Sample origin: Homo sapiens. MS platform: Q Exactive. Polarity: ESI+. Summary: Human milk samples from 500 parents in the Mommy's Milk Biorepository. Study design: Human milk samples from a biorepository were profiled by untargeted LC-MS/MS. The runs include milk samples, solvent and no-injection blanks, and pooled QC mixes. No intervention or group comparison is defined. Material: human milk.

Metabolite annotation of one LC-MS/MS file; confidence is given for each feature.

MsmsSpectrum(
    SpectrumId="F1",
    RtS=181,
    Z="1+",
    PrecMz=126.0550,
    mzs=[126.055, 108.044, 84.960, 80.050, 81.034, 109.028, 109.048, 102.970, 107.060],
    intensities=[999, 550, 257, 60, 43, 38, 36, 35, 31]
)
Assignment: Likely formula C6H7NO2 ([M+H]+, ion C6H8NO2+). Class: Phenols.
Chance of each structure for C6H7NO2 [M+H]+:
  4-aminobenzene-1,3-diol, Nc1ccc(O)cc1O (11%)
  4-Aminocatechol, Nc1ccc(O)c(O)c1 (11%)
  3-aminobenzene-1,2-diol, Nc1cccc(O)c1O (7%)
  2-aminobenzene-1,3-diol, Nc1c(O)cccc1O (5%)
  aminohydroquinone, Nc1cc(O)ccc1O (4%)
  not listed (62%)
Fragment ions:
  80.050: C5H6N+ loss of CH2O2
  81.034: C5H5O+ loss of CH3NO
  108.044: C6H6NO+ loss of H2O
  109.028: C6H5O2+ loss of NH3
  126.055: C6H8NO2+ (precursor)

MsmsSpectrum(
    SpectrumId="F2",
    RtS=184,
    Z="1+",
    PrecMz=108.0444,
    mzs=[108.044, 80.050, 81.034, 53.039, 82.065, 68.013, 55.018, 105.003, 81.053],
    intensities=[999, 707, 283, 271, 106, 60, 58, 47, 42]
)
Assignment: Composition C6H6NO+; not identified further.
Chance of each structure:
  3-amino-4-hydroxycyclohexa-2,5-dien-1-one, NC1=CC(=O)C=CC1O as [M+H-H2O]+ (18%)
  Pyridine-3-carbaldehyde, O=Cc1cccnc1 as [M+H]+ (5%)
  not listed (77%)
Fragment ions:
  53.039: C4H5+ loss of C2HNO
  55.018: C3H3O+ loss of C3H3N
  68.013: C3H2NO+ loss of C3H4
  80.050: C5H6N+ loss of CO
  81.034: C5H5O+ loss of HCN
  108.044: C6H6NO+ (precursor)

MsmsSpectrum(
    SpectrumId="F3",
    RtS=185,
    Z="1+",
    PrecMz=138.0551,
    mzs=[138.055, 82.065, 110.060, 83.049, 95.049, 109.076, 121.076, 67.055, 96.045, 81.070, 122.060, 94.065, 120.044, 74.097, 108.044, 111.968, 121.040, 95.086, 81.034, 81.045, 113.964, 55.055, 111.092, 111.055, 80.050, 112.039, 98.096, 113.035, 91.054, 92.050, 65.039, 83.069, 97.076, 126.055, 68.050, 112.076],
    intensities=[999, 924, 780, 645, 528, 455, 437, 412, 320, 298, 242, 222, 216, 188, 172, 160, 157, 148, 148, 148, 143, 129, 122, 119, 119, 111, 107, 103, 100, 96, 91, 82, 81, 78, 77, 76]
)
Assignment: Composition C7H8NO2+; not identified further.
Fragment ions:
  55.055: C4H7+ loss of C3HNO2
  65.039: C5H5+ loss of C2H3NO2
  67.055: C5H7+ loss of C2HNO2
  68.050: C4H6N+ loss of C3H2O2
  80.050: C5H6N+ loss of C2H2O2
  81.034: C5H5O+ loss of C2H3NO
  82.065: C5H8N+ loss of C2O2
  83.049: C5H7O+ loss of C2HNO
  92.050: C6H6N+ loss of CH2O2
  94.065: C6H8N+ loss of CO2
  95.049: C6H7O+ loss of HNCO
  96.045: C5H6NO+ loss of C2H2O
  108.044: C6H6NO+ loss of CH2O
  110.060: C6H8NO+ loss of CO
  112.039: C5H6NO2+ loss of C2H2
  120.044: C7H6NO+ loss of H2O
  138.055: C7H8NO2+ (precursor)

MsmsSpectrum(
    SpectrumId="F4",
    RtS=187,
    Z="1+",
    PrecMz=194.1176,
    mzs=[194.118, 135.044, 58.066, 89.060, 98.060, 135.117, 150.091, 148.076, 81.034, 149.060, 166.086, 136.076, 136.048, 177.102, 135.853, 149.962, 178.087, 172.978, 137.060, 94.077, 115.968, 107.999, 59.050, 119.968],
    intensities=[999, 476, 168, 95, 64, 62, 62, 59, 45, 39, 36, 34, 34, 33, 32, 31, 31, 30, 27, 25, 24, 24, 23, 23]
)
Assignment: Composition C11H16NO2+; not identified further.
Chance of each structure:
  (3-carboxyphenyl)methyl-trimethylazanium, C[N+](C)(C)Cc1cccc(C(=O)O)c1 as [M]+ (22%)
  (4-carboxyphenyl)methyl-trimethylazanium, C[N+](C)(C)Cc1ccc(C(=O)O)cc1 as [M]+ (15%)
  1,3-Benzodioxolylbutanamine, CCC(N)Cc1ccc2c(c1)OCO2 as [M+H]+ (8%)
  C[N+](C)(C)Cc1ccc2c(c1)OCO2 as [M]+ (in silico) (3%)
  not listed (52%)
Fragment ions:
  58.066: C3H8N+
  59.050: C3H7O+
  81.034: C5H5O+
  98.060: C5H8NO+ loss of C6H8O
  135.044: C8H7O2+ loss of C3H9N
  135.117: C10H15+ loss of CHNO2
  136.076: C8H10NO+ loss of C3H6O
  137.060: C8H9O2+ loss of C3H7N
  148.076: C9H10NO+ loss of C2H6O
  149.060: C9H9O2+ loss of C2H7N
  150.091: C9H12NO+ loss of C2H4O
  166.086: C9H12NO2+ loss of C2H4
  178.087: C10H12NO2+ loss of CH4
  194.118: C11H16NO2+ (precursor)

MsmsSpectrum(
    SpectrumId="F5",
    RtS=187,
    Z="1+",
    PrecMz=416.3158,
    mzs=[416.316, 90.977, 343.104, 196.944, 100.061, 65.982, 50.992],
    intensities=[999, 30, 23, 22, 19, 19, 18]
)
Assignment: No confident match or formula.

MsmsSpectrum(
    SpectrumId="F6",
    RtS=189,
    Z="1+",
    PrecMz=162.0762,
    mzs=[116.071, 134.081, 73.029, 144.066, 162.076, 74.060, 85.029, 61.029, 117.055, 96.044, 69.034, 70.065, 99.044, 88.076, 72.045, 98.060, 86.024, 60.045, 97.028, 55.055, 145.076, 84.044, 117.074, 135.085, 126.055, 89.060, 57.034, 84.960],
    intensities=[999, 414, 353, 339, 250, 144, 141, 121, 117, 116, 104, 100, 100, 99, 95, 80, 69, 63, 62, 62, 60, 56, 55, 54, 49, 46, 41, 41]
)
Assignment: Composition C6H12NO4+; not identified further.
Fragment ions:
  55.055: C4H7+
  57.034: C3H5O+
  60.045: C2H6NO+
  61.029: C2H5O2+
  69.034: C4H5O+ loss of C2H7NO3
  70.065: C4H8N+ loss of C2H4O4
  72.045: C3H6NO+ loss of C3H6O3
  73.029: C3H5O2+ loss of C3H7NO2
  74.060: C3H8NO+ loss of C3H4O3
  84.044: C4H6NO+ loss of C2H6O3
  85.029: C4H5O2+ loss of C2H7NO2
  86.024: C3H4NO2+ loss of C3H8O2
  88.076: C4H10NO+ loss of C2H2O3
  89.060: C4H9O2+ loss of C2H3NO2
  96.044: C5H6NO+ loss of CH6O3
  97.028: C5H5O2+ loss of CH7NO2
  98.060: C5H8NO+ loss of CH2O2 + H2O
  99.044: C5H7O2+ loss of CH5NO2
  116.071: C5H10NO2+ loss of CH2O2
  117.055: C5H9O3+ loss of CH3NO
  126.055: C6H8NO2+ loss of 2 H2O
  134.081: C5H12NO3+ loss of CO
  144.066: C6H10NO3+ loss of H2O
  162.076: C6H12NO4+ (precursor)

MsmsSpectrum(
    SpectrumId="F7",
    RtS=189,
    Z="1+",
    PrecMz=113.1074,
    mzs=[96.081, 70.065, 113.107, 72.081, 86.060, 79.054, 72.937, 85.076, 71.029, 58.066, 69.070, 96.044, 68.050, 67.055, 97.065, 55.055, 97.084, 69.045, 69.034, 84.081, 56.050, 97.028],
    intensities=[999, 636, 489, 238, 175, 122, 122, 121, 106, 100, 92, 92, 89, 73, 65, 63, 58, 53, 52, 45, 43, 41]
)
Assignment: Composition C6H13N2+; not identified further.
Fragment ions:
  55.055: C4H7+ loss of C2H6N2
  56.050: C3H6N+ loss of C3H7N
  58.066: C3H8N+ loss of C3H5N
  67.055: C5H7+ loss of CH6N2
  68.050: C4H6N+ loss of C2H7N
  69.045: C3H5N2+ loss of C3H8
  69.070: C5H9+ loss of CH4N2
  70.065: C4H8N+ loss of C2H5N
  72.081: C4H10N+ loss of C2H3N
  84.081: C5H10N+ loss of CH3N
  85.076: C4H9N2+ loss of C2H4
  96.081: C6H10N+ loss of NH3
  113.107: C6H13N2+ (precursor)

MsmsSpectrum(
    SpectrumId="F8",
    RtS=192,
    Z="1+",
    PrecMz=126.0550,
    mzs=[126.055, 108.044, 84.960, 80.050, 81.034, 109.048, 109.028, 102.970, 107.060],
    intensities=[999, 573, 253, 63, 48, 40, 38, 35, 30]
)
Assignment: Likely formula C6H7NO2 ([M+H]+, ion C6H8NO2+). Class: Phenols.
Chance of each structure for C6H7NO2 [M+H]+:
  4-aminobenzene-1,3-diol, Nc1ccc(O)cc1O (11%)
  4-Aminocatechol, Nc1ccc(O)c(O)c1 (11%)
  3-aminobenzene-1,2-diol, Nc1cccc(O)c1O (7%)
  2-aminobenzene-1,3-diol, Nc1c(O)cccc1O (5%)
  aminohydroquinone, Nc1cc(O)ccc1O (4%)
  not listed (62%)
Fragment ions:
  80.050: C5H6N+ loss of CH2O2
  81.034: C5H5O+ loss of CH3NO
  108.044: C6H6NO+ loss of H2O
  109.028: C6H5O2+ loss of NH3
  126.055: C6H8NO2+ (precursor)

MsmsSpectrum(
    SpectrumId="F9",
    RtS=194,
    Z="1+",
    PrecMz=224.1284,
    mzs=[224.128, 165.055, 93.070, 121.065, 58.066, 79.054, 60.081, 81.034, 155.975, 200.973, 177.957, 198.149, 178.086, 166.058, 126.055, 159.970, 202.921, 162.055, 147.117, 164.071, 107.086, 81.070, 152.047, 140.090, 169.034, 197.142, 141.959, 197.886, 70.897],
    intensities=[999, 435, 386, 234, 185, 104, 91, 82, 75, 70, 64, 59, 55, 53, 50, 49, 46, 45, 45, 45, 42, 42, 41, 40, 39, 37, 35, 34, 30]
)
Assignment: Composition C12H18NO3+; not identified further.
Fragment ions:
  58.066: C3H8N+
  60.081: C3H10N+
  79.054: C6H7+
  81.034: C5H5O+
  81.070: C6H9+
  93.070: C7H9+
  107.086: C8H11+
  121.065: C8H9O+
  126.055: C6H8NO2+ loss of C6H10O
  147.117: C11H15+ loss of CH3NO3
  162.055: C9H8NO2+ loss of C3H10O
  164.071: C9H10NO2+ loss of C3H8O
  165.055: C9H9O3+ loss of C3H9N
  178.086: C10H12NO2+ loss of C2H6O
  224.128: C12H18NO3+ (precursor)

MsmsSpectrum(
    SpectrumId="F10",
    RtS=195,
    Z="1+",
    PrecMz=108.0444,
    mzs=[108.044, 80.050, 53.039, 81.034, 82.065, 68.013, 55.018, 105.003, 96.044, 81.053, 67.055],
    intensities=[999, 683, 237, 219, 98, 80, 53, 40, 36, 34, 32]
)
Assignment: Composition C6H6NO+; not identified further.
Chance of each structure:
  3-amino-4-hydroxycyclohexa-2,5-dien-1-one, NC1=CC(=O)C=CC1O as [M+H-H2O]+ (18%)
  Pyridine-3-carbaldehyde, O=Cc1cccnc1 as [M+H]+ (5%)
  not listed (77%)
Fragment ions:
  53.039: C4H5+ loss of C2HNO
  55.018: C3H3O+ loss of C3H3N
  68.013: C3H2NO+ loss of C3H4
  80.050: C5H6N+ loss of CO
  81.034: C5H5O+ loss of HCN
  108.044: C6H6NO+ (precursor)

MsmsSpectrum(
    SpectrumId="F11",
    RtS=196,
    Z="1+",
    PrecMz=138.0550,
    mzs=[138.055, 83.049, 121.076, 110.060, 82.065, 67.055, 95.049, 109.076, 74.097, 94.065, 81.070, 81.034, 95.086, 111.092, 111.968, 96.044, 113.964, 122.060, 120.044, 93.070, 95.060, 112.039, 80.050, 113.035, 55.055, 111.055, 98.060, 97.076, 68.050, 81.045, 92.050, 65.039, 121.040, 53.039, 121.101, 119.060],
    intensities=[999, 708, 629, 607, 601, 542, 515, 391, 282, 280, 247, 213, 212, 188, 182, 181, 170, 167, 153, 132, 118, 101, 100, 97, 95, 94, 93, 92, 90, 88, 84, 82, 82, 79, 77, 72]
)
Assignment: Composition C7H8NO2+; not identified further.
Fragment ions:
  53.039: C4H5+ loss of C3H3NO2
  55.055: C4H7+ loss of C3HNO2
  65.039: C5H5+ loss of C2H3NO2
  67.055: C5H7+ loss of C2HNO2
  68.050: C4H6N+ loss of C3H2O2
  80.050: C5H6N+ loss of C2H2O2
  81.034: C5H5O+ loss of C2H3NO
  82.065: C5H8N+ loss of C2O2
  83.049: C5H7O+ loss of C2HNO
  92.050: C6H6N+ loss of CH2O2
  94.065: C6H8N+ loss of CO2
  95.049: C6H7O+ loss of HNCO
  96.044: C5H6NO+ loss of C2H2O
  110.060: C6H8NO+ loss of CO
  112.039: C5H6NO2+ loss of C2H2
  120.044: C7H6NO+ loss of H2O
  138.055: C7H8NO2+ (precursor)

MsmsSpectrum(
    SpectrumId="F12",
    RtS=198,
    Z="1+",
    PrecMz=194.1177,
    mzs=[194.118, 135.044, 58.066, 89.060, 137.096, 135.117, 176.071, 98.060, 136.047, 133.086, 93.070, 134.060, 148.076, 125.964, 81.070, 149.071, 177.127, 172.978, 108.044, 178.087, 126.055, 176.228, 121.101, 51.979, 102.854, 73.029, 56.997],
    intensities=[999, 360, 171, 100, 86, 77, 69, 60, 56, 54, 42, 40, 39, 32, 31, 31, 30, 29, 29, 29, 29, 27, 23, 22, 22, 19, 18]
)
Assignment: Composition C11H16NO2+; not identified further.
Chance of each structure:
  1,3-Benzodioxolylbutanamine, CCC(N)Cc1ccc2c(c1)OCO2 as [M+H]+ (16%)
  (4-carboxyphenyl)methyl-trimethylazanium, C[N+](C)(C)Cc1ccc(C(=O)O)cc1 as [M]+ (14%)
  (3-carboxyphenyl)methyl-trimethylazanium, C[N+](C)(C)Cc1cccc(C(=O)O)c1 as [M]+ (14%)
  not listed (56%)
Fragment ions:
  56.997: C2HO2+
  58.066: C3H8N+
  73.029: C3H5O2+
  81.070: C6H9+
  93.070: C7H9+
  98.060: C5H8NO+ loss of C6H8O
  108.044: C6H6NO+ loss of C5H10O
  121.101: C9H13+ loss of C2H3NO2
  126.055: C6H8NO2+ loss of C5H8
  134.060: C8H8NO+ loss of C3H8O
  135.044: C8H7O2+ loss of C3H9N
  135.117: C10H15+ loss of CHNO2
  137.096: C9H13O+ loss of C2H3NO
  148.076: C9H10NO+ loss of C2H6O
  178.087: C10H12NO2+ loss of CH4
  194.118: C11H16NO2+ (precursor)

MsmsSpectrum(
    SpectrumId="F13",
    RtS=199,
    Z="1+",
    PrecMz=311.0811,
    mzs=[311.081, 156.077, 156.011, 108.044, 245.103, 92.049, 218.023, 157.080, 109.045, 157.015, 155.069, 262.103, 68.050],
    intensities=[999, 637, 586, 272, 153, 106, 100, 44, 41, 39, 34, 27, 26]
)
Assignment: Level 2: Sulfadimethoxine | C12H14N4O4S | [M+H]+ | COc1cc(NS(=O)(=O)c2ccc(N)cc2)nc(OC)n1 Ambiguous: Sulfadoxine (COc1ncnc(NS(=O)(=O)c2ccc(N)cc2)c1OC) fits too. (Benzene and substituted derivatives).
Fragment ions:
  92.049: C6H6N+
  108.044: C6H6NO+
  156.011: C6H6NO2S+
  156.077: C6H10N3O2+
  218.023: C6H8N3O4S+ loss of C6H7N
  245.103: C12H13N4O2+ loss of H2O2S
  311.081: C12H15N4O4S+ (precursor)

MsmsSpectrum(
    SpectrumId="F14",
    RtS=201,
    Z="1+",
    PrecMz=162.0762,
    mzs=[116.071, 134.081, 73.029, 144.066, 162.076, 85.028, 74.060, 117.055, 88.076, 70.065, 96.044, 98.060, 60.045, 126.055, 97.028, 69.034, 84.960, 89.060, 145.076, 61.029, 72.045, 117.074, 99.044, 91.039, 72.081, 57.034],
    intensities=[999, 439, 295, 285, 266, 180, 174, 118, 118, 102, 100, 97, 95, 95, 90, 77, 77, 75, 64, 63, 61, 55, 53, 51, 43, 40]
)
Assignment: Composition C6H12NO4+; not identified further.
Fragment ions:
  57.034: C3H5O+
  60.045: C2H6NO+
  61.029: C2H5O2+
  69.034: C4H5O+ loss of C2H7NO3
  70.065: C4H8N+ loss of C2H4O4
  72.045: C3H6NO+ loss of C3H6O3
  72.081: C4H10N+ loss of C2H2O4
  73.029: C3H5O2+ loss of C3H7NO2
  74.060: C3H8NO+ loss of C3H4O3
  85.028: C4H5O2+ loss of C2H7NO2
  88.076: C4H10NO+ loss of C2H2O3
  89.060: C4H9O2+ loss of C2H3NO2
  91.039: C3H7O3+ loss of C3H5NO
  96.044: C5H6NO+ loss of CH6O3
  97.028: C5H5O2+ loss of CH7NO2
  98.060: C5H8NO+ loss of CH2O2 + H2O
  99.044: C5H7O2+ loss of CH5NO2
  116.071: C5H10NO2+ loss of CH2O2
  117.055: C5H9O3+ loss of CH3NO
  126.055: C6H8NO2+ loss of 2 H2O
  134.081: C5H12NO3+ loss of CO
  144.066: C6H10NO3+ loss of H2O
  162.076: C6H12NO4+ (precursor)

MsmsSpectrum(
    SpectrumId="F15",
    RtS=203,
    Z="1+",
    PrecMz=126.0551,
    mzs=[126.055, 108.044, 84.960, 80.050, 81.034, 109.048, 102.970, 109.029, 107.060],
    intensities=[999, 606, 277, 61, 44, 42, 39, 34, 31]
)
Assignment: Likely formula C6H7NO2 ([M+H]+, ion C6H8NO2+). Class: Phenols.
Chance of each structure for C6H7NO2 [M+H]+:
  4-aminobenzene-1,3-diol, Nc1ccc(O)cc1O (6%)
  4-Aminocatechol, Nc1ccc(O)c(O)c1 (6%)
  3-aminobenzene-1,2-diol, Nc1cccc(O)c1O (6%)
  2-aminobenzene-1,3-diol, Nc1c(O)cccc1O (5%)
  aminohydroquinone, Nc1cc(O)ccc1O (4%)
  not listed (73%)
Fragment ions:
  80.050: C5H6N+ loss of CH2O2
  81.034: C5H5O+ loss of CH3NO
  108.044: C6H6NO+ loss of H2O
  109.029: C6H5O2+ loss of NH3
  126.055: C6H8NO2+ (precursor)

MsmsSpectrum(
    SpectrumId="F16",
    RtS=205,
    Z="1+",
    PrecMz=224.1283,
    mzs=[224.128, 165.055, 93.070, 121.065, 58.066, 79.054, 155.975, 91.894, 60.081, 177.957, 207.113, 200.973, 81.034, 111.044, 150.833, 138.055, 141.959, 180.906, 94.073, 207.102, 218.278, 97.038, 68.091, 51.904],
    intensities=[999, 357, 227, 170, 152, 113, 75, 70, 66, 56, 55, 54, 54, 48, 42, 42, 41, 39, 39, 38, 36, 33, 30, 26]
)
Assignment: Composition C12H18NO3+; not identified further.
Fragment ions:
  58.066: C3H8N+
  60.081: C3H10N+
  79.054: C6H7+
  81.034: C5H5O+
  93.070: C7H9+
  111.044: C6H7O2+
  121.065: C8H9O+
  138.055: C7H8NO2+ loss of C5H10O
  165.055: C9H9O3+ loss of C3H9N
  207.102: C12H15O3+ loss of NH3
  224.128: C12H18NO3+ (precursor)

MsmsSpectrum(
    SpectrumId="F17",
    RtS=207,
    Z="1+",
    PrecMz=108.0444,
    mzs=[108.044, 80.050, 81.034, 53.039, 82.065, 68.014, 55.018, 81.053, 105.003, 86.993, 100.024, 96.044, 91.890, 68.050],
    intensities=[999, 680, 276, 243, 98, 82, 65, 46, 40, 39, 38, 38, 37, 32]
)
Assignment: Composition C6H6NO+; not identified further.
Chance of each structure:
  3-amino-4-hydroxycyclohexa-2,5-dien-1-one, NC1=CC(=O)C=CC1O as [M+H-H2O]+ (18%)
  Pyridine-3-carbaldehyde, O=Cc1cccnc1 as [M+H]+ (5%)
  not listed (77%)
Fragment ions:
  53.039: C4H5+ loss of C2HNO
  55.018: C3H3O+ loss of C3H3N
  68.014: C3H2NO+ loss of C3H4
  80.050: C5H6N+ loss of CO
  81.034: C5H5O+ loss of HCN
  108.044: C6H6NO+ (precursor)

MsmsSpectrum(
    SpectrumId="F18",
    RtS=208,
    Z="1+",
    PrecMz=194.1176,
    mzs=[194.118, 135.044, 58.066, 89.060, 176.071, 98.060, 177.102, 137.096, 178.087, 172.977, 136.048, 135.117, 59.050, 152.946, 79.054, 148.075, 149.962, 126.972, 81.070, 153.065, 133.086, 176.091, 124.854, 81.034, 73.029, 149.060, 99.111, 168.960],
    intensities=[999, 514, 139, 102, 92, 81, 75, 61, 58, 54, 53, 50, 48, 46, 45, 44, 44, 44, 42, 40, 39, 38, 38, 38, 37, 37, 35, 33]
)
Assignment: Composition C11H16NO2+; not identified further.
Chance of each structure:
  (3-carboxyphenyl)methyl-trimethylazanium, C[N+](C)(C)Cc1cccc(C(=O)O)c1 as [M]+ (21%)
  (4-carboxyphenyl)methyl-trimethylazanium, C[N+](C)(C)Cc1ccc(C(=O)O)cc1 as [M]+ (15%)
  1,3-Benzodioxolylbutanamine, CCC(N)Cc1ccc2c(c1)OCO2 as [M+H]+ (8%)
  C[N+](C)(C)Cc1ccc2c(c1)OCO2 as [M]+ (in silico) (3%)
  not listed (53%)
Fragment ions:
  58.066: C3H8N+
  59.050: C3H7O+
  73.029: C3H5O2+
  79.054: C6H7+
  81.034: C5H5O+
  81.070: C6H9+
  98.060: C5H8NO+ loss of C6H8O
  135.044: C8H7O2+ loss of C3H9N
  135.117: C10H15+ loss of CHNO2
  137.096: C9H13O+ loss of C2H3NO
  148.075: C9H10NO+ loss of C2H6O
  149.060: C9H9O2+ loss of C2H7N
  178.087: C10H12NO2+ loss of CH4
  194.118: C11H16NO2+ (precursor)
